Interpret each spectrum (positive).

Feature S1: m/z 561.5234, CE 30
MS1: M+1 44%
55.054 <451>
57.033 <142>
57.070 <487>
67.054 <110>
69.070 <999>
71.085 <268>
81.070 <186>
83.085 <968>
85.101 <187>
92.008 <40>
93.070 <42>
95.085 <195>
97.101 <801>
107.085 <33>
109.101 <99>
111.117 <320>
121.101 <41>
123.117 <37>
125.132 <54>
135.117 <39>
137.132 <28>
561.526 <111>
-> Best ion formula, uncertain: C37H69O3+. This ion alone may not settle the call. Estimated probability 0.87. RT = 1598 s.
Peak assignments: 561.526 C37H69O3+ (precursor); 125.132 C9H17+; 121.101 C9H13+; 111.117 C8H15+; 109.101 C8H13+; 97.101 C7H13+; 95.085 C7H11+; 93.070 C7H9+; 85.101 C6H13+; 83.085 C6H11+; 81.070 C6H9+; 71.085 C5H11+; 69.070 C5H9+; 67.054 C5H7+; 57.070 C4H9+; 57.033 C3H5O+; 55.054 C4H7+

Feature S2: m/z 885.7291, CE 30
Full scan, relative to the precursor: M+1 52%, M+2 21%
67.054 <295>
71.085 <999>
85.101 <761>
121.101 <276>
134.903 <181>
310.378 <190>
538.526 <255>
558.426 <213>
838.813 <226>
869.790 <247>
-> Best ion formula, uncertain: C54H102KO6+. RT = 1600 s.
Peak assignments: 121.101 C9H13+; 85.101 C6H13+; 71.085 C5H11+; 67.054 C5H7+

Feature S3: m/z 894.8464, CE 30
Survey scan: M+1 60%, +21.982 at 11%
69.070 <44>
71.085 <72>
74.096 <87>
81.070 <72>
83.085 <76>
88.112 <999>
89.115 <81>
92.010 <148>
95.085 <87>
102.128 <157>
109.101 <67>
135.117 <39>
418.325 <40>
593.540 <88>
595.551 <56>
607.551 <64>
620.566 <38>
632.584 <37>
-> The ion is C56H112NO6+. Estimated probability 0.94. RT = 1629 s.
Peak assignments: 109.101 C8H13+; 95.085 C7H11+; 83.085 C6H11+; 81.070 C6H9+; 71.085 C5H11+; 69.070 C5H9+

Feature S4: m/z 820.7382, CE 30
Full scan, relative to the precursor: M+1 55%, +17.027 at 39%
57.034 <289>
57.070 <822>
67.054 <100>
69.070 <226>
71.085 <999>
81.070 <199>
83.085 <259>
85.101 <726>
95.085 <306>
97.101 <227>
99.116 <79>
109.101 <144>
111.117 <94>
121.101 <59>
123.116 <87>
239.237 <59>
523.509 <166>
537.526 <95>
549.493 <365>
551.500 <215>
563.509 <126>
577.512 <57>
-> C51H98NO6+; most likely C51H94O6 as [M+NH4]+. No structure assigned. Estimated probability 0.96. RT = 1630 s.
Peak assignments: 551.500 C35H67O4+; 123.116 C9H15+; 121.101 C9H13+; 111.117 C8H15+; 109.101 C8H13+; 99.116 C7H15+; 97.101 C7H13+; 95.085 C7H11+; 85.101 C6H13+; 83.085 C6H11+; 81.070 C6H9+; 71.085 C5H11+; 69.070 C5H9+; 67.054 C5H7+; 57.070 C4H9+; 57.034 C3H5O+

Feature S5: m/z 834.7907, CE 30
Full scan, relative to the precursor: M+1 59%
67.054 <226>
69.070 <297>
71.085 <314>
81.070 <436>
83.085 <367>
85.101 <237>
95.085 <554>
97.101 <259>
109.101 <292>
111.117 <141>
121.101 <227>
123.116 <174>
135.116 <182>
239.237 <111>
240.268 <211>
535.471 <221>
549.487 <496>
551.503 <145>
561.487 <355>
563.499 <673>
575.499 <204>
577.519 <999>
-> The ion is C53H104NO5+. Estimated probability 0.99. RT = 1634 s.
Peak assignments: 577.519 C37H69O4+; 551.503 C35H67O4+; 549.487 C35H65O4+; 535.471 C34H63O4+; 240.268 C16H34N+; 135.116 C10H15+; 123.116 C9H15+; 121.101 C9H13+; 111.117 C8H15+; 109.101 C8H13+; 97.101 C7H13+; 95.085 C7H11+; 85.101 C6H13+; 83.085 C6H11+; 81.070 C6H9+; 71.085 C5H11+; 69.070 C5H9+; 67.054 C5H7+

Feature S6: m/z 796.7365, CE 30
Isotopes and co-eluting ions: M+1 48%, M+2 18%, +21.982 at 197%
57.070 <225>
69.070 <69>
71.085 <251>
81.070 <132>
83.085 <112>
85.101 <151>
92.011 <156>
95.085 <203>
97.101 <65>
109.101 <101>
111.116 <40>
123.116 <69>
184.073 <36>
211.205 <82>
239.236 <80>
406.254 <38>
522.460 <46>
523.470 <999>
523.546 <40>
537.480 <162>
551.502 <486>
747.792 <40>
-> Level 3: TG 46:0 | C49H94O6 | [M+NH4]+. Sum composition; the individual chains are not resolved. RT = 1622 s.
Peak assignments: 551.502 C35H67O4+; 523.470 C33H63O4+; 239.236 C16H31O+; 211.205 C14H27O+; 123.116 C9H15+; 109.101 C8H13+; 97.101 C7H13+; 95.085 C7H11+; 85.101 C6H13+; 83.085 C6H11+; 81.070 C6H9+; 71.085 C5H11+; 69.070 C5H9+; 57.070 C4H9+

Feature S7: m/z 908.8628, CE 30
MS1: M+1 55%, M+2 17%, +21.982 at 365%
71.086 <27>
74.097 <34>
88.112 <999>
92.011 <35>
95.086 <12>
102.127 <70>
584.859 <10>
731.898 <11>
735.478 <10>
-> The ion is C57H114NO6+. Estimated probability 0.97. RT = 1609 s

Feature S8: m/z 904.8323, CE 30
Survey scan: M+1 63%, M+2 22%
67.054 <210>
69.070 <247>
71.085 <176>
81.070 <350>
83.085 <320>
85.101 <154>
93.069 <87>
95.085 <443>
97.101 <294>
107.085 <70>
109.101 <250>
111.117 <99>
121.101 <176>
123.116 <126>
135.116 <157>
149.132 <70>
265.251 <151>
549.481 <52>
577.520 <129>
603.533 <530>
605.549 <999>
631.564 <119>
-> Lipid: TG 54:2 (C57H106O6, [M+NH4]+). RT = 1616 s.
Peak assignments: 631.564 C41H75O4+; 605.549 C39H73O4+; 603.533 C39H71O4+; 265.251 C18H33O+; 149.132 C11H17+; 135.116 C10H15+; 123.116 C9H15+; 121.101 C9H13+; 111.117 C8H15+; 109.101 C8H13+; 107.085 C8H11+; 97.101 C7H13+; 95.085 C7H11+; 93.069 C7H9+; 85.101 C6H13+; 83.085 C6H11+; 81.070 C6H9+; 71.085 C5H11+; 69.070 C5H9+; 67.054 C5H7+

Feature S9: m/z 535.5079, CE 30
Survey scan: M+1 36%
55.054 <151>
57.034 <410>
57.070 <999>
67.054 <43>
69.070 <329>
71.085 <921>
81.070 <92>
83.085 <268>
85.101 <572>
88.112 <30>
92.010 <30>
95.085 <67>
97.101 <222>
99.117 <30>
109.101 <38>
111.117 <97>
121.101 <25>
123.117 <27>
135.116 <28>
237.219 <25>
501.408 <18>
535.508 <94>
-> Formula only (level 4): ion C35H67O3+; adduct uncertain. RT = 1602 s.
Peak assignments: 535.508 C35H67O3+ (precursor); 111.117 C8H15+; 97.101 C7H13+; 95.085 C7H11+; 85.101 C6H13+; 83.085 C6H11+; 81.070 C6H9+; 71.085 C5H11+; 69.070 C5H9+; 67.054 C5H7+; 57.070 C4H9+; 57.034 C3H5O+; 55.054 C4H7+

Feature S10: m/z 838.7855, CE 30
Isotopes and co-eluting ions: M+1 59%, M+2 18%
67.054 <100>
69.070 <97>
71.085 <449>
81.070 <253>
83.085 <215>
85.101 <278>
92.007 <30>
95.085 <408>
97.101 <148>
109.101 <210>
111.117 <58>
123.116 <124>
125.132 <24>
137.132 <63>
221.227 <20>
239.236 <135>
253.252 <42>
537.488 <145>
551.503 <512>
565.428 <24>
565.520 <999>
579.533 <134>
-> Lipid: TG 49:0 (C52H100O6, [M+NH4]+). RT = 1603 s.
Peak assignments: 579.533 C37H71O4+; 551.503 C35H67O4+; 537.488 C34H65O4+; 253.252 C17H33O+; 239.236 C16H31O+; 137.132 C10H17+; 123.116 C9H15+; 111.117 C8H15+; 109.101 C8H13+; 97.101 C7H13+; 95.085 C7H11+; 85.101 C6H13+; 83.085 C6H11+; 81.070 C6H9+; 71.085 C5H11+; 69.070 C5H9+; 67.054 C5H7+

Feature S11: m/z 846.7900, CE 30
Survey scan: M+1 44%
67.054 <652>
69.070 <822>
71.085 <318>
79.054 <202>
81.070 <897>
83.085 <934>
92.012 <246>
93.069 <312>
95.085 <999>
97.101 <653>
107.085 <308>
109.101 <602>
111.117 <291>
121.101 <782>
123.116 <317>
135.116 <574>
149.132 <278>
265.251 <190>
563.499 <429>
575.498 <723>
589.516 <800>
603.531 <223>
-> The ion is C54H104NO5+. This ion alone may not settle the call. Estimated probability 0.96. RT = 1602 s.
Peak assignments: 603.531 C39H71O4+; 589.516 C38H69O4+; 265.251 C18H33O+; 149.132 C11H17+; 135.116 C10H15+; 123.116 C9H15+; 121.101 C9H13+; 111.117 C8H15+; 109.101 C8H13+; 107.085 C8H11+; 97.101 C7H13+; 95.085 C7H11+; 93.069 C7H9+; 83.085 C6H11+; 81.070 C6H9+; 79.054 C6H7+; 71.085 C5H11+; 69.070 C5H9+; 67.054 C5H7+

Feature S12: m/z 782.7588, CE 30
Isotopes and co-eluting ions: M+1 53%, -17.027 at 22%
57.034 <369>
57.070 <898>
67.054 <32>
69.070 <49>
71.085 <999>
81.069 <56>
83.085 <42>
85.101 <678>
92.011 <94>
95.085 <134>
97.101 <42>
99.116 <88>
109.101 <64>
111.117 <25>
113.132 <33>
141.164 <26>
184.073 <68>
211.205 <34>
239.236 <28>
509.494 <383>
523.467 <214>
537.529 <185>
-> C49H100NO5+; most likely C49H96O5 as [M+NH4]+. No structure assigned. Estimated probability 0.99. RT = 1613 s.
Peak assignments: 109.101 C8H13+; 99.116 C7H15+; 97.101 C7H13+; 95.085 C7H11+; 85.101 C6H13+; 83.085 C6H11+; 81.069 C6H9+; 71.085 C5H11+; 69.070 C5H9+; 57.070 C4H9+; 57.034 C3H5O+

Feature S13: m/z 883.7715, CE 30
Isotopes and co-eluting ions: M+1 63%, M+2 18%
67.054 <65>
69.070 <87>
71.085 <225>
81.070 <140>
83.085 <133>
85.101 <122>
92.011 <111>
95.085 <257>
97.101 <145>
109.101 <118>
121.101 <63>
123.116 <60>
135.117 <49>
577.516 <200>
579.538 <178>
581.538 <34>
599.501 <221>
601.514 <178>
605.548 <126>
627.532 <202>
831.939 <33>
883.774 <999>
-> C55H104NaO6+; most likely C55H104O6 as [M+Na]+. No structure assigned. Estimated probability 0.97. RT = 1622 s.
Peak assignments: 883.774 C55H104NaO6+ (precursor); 627.532 C39H72NaO4+; 601.514 C37H70NaO4+; 599.501 C37H68NaO4+; 135.117 C10H15+; 123.116 C9H15+; 121.101 C9H13+; 109.101 C8H13+; 97.101 C7H13+; 95.085 C7H11+; 85.101 C6H13+; 83.085 C6H11+; 81.070 C6H9+; 71.085 C5H11+; 69.070 C5H9+; 67.054 C5H7+

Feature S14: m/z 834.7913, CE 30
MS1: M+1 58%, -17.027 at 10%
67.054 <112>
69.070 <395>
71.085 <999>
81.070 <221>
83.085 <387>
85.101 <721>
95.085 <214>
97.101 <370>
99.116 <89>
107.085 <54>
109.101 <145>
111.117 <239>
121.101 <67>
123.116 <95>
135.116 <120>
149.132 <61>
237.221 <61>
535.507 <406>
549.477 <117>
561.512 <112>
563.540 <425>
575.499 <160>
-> C53H104NO5+; most likely C53H100O5 as [M+NH4]+. No structure assigned. Estimated probability 0.97. RT = 1603 s.
Peak assignments: 563.540 C37H71O3+; 561.512 C36H67NO3+•; 535.507 C35H67O3+; 237.221 C16H29O+; 149.132 C11H17+; 135.116 C10H15+; 123.116 C9H15+; 121.101 C9H13+; 111.117 C8H15+; 109.101 C8H13+; 107.085 C8H11+; 99.116 C7H15+; 97.101 C7H13+; 95.085 C7H11+; 85.101 C6H13+; 83.085 C6H11+; 81.070 C6H9+; 71.085 C5H11+; 69.070 C5H9+; 67.054 C5H7+

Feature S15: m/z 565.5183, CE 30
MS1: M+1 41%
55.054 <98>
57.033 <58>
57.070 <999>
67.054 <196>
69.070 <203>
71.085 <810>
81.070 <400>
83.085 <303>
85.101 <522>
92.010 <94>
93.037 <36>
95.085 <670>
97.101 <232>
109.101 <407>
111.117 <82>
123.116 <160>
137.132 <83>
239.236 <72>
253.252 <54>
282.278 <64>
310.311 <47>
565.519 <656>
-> The ion is C36H69O4+. Class: Glycerolipids. Estimated probability 0.93. RT = 1602 s.
Peak assignments: 565.519 C36H69O4+ (precursor); 253.252 C17H33O+; 239.236 C16H31O+; 137.132 C10H17+; 123.116 C9H15+; 111.117 C8H15+; 109.101 C8H13+; 97.101 C7H13+; 95.085 C7H11+; 85.101 C6H13+; 83.085 C6H11+; 81.070 C6H9+; 71.085 C5H11+; 69.070 C5H9+; 67.054 C5H7+; 57.070 C4H9+; 57.033 C3H5O+; 55.054 C4H7+

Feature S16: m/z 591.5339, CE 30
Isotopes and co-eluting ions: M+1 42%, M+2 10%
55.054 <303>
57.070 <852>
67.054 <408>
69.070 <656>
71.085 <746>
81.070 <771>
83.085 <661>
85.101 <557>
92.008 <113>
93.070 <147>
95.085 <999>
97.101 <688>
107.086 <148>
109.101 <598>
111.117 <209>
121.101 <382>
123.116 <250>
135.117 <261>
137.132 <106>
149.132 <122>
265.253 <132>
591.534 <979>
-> The ion is C38H71O4+. Estimated probability 1.00. RT = 1598 s.
Peak assignments: 591.534 C38H71O4+ (precursor); 149.132 C11H17+; 137.132 C10H17+; 135.117 C10H15+; 123.116 C9H15+; 121.101 C9H13+; 111.117 C8H15+; 109.101 C8H13+; 107.086 C8H11+; 97.101 C7H13+; 95.085 C7H11+; 93.070 C7H9+; 85.101 C6H13+; 83.085 C6H11+; 81.070 C6H9+; 71.085 C5H11+; 69.070 C5H9+; 67.054 C5H7+; 57.070 C4H9+; 55.054 C4H7+

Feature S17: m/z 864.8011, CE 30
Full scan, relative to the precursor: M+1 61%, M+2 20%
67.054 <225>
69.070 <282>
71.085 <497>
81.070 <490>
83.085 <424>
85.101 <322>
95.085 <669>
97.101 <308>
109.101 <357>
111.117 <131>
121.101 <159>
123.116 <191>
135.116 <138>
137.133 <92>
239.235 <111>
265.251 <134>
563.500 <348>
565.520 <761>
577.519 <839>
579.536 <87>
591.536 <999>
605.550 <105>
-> triacylglycerol; TG 51:1; C54H102O6; [M+NH4]+. RT = 1597 s.
Peak assignments: 605.550 C39H73O4+; 577.519 C37H69O4+; 563.500 C36H67O4+; 265.251 C18H33O+; 137.133 C10H17+; 135.116 C10H15+; 123.116 C9H15+; 121.101 C9H13+; 111.117 C8H15+; 109.101 C8H13+; 97.101 C7H13+; 95.085 C7H11+; 85.101 C6H13+; 83.085 C6H11+; 81.070 C6H9+; 71.085 C5H11+; 69.070 C5H9+; 67.054 C5H7+

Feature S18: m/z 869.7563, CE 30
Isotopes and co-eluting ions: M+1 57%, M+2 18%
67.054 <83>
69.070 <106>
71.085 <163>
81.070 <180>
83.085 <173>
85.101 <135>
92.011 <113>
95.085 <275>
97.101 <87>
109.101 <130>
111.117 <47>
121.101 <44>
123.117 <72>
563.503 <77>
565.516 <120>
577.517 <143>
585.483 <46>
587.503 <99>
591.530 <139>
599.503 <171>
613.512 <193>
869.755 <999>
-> C54H102NaO6+; most likely C54H102O6 as [M+Na]+. No structure assigned. Estimated probability 0.92. RT = 1599 s.
Peak assignments: 869.755 C54H102NaO6+ (precursor); 591.530 C36H72NaO4+; 587.503 C38H67O4+; 585.483 C36H66NaO4+; 563.503 C36H67O4+; 123.117 C9H15+; 121.101 C9H13+; 111.117 C8H15+; 109.101 C8H13+; 97.101 C7H13+; 95.085 C7H11+; 85.101 C6H13+; 83.085 C6H11+; 81.070 C6H9+; 71.085 C5H11+; 69.070 C5H9+; 67.054 C5H7+

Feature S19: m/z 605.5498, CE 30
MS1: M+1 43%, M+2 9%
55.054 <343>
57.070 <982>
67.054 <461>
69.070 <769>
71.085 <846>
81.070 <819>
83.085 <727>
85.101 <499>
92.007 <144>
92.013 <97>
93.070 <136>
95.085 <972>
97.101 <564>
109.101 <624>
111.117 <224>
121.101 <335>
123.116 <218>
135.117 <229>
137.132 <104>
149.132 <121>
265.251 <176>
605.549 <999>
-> The ion is C39H73O4+. Class: Glycerolipids. Estimated probability 1.00. RT = 1621 s.
Peak assignments: 605.549 C39H73O4+ (precursor); 265.251 C18H33O+; 149.132 C11H17+; 137.132 C10H17+; 135.117 C10H15+; 123.116 C9H15+; 121.101 C9H13+; 111.117 C8H15+; 109.101 C8H13+; 97.101 C7H13+; 95.085 C7H11+; 93.070 C7H9+; 85.101 C6H13+; 83.085 C6H11+; 81.070 C6H9+; 71.085 C5H11+; 69.070 C5H9+; 67.054 C5H7+; 57.070 C4H9+; 55.054 C4H7+

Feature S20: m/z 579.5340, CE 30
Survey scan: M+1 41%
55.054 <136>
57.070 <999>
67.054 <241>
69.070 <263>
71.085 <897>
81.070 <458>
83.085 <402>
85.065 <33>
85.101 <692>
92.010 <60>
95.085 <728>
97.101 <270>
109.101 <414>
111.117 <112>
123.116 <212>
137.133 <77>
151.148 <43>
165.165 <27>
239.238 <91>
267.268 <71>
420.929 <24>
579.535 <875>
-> The ion is C37H71O4+. Class: Glycerolipids. Estimated probability 1.00. RT = 1628 s.
Peak assignments: 579.535 C37H71O4+ (precursor); 267.268 C18H35O+; 151.148 C11H19+; 137.133 C10H17+; 123.116 C9H15+; 111.117 C8H15+; 109.101 C8H13+; 97.101 C7H13+; 95.085 C7H11+; 85.101 C6H13+; 83.085 C6H11+; 81.070 C6H9+; 71.085 C5H11+; 69.070 C5H9+; 67.054 C5H7+; 57.070 C4H9+; 55.054 C4H7+

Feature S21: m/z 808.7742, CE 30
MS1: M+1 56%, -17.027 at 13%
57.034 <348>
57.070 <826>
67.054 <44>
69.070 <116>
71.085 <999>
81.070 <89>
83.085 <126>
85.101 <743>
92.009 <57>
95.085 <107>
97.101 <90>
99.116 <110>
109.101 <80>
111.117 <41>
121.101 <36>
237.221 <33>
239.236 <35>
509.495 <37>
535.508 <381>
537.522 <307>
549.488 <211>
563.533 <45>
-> C51H102NO5+; most likely C51H98O5 as [M+NH4]+. No structure assigned. Estimated probability 0.98. RT = 1606 s.
Peak assignments: 537.522 C35H69O3+; 535.508 C35H67O3+; 111.117 C8H15+; 109.101 C8H13+; 99.116 C7H15+; 97.101 C7H13+; 95.085 C7H11+; 85.101 C6H13+; 83.085 C6H11+; 81.070 C6H9+; 71.085 C5H11+; 69.070 C5H9+; 67.054 C5H7+; 57.070 C4H9+; 57.034 C3H5O+

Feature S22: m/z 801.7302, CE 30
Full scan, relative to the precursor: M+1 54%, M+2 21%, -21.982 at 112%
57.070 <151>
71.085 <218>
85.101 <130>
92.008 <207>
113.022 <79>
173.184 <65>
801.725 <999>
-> Best ion formula, uncertain: C50H98NaO5+. RT = 1633 s.
Peak assignments: 801.725 C50H98NaO5+ (precursor); 85.101 C6H13+; 71.085 C5H11+; 57.070 C4H9+

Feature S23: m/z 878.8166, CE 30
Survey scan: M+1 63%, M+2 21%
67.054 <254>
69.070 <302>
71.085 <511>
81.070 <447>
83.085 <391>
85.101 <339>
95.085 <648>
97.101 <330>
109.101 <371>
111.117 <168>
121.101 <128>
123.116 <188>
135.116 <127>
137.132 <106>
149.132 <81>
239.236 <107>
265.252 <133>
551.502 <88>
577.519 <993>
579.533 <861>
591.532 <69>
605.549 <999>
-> Lipid: TG 52:1 (C55H104O6, [M+NH4]+). RT = 1619 s.
Peak assignments: 605.549 C39H73O4+; 591.532 C38H71O4+; 579.533 C37H71O4+; 577.519 C37H69O4+; 551.502 C35H67O4+; 265.252 C18H33O+; 239.236 C16H31O+; 149.132 C11H17+; 137.132 C10H17+; 135.116 C10H15+; 123.116 C9H15+; 121.101 C9H13+; 111.117 C8H15+; 109.101 C8H13+; 97.101 C7H13+; 95.085 C7H11+; 85.101 C6H13+; 83.085 C6H11+; 81.070 C6H9+; 71.085 C5H11+; 69.070 C5H9+; 67.054 C5H7+

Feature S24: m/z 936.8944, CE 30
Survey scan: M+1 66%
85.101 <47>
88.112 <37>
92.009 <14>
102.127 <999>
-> The ion is C59H118NO6+. Class: Glycerolipids. Estimated probability 0.99. RT = 1632 s.
Peak assignments: 85.101 C6H13+

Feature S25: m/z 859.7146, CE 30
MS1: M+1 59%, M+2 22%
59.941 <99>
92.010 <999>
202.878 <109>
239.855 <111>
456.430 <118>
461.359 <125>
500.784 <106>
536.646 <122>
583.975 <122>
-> Best ion formula, uncertain: C52H100KO6+. RT = 1602 s.
Peak assignments: 456.430 C32H56O+•

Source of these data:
Source: Mus musculus
Mass spectrometer: Thermo Q Exactive Orbitrap
Time: 96 h
Dose: 100 uM
Treatment: even-chain fatty acid mix (FA 16:0, FA 16:1(9Z))
Material: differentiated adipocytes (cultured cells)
Genotype: wild type
Strain: 3T3-L1
Project: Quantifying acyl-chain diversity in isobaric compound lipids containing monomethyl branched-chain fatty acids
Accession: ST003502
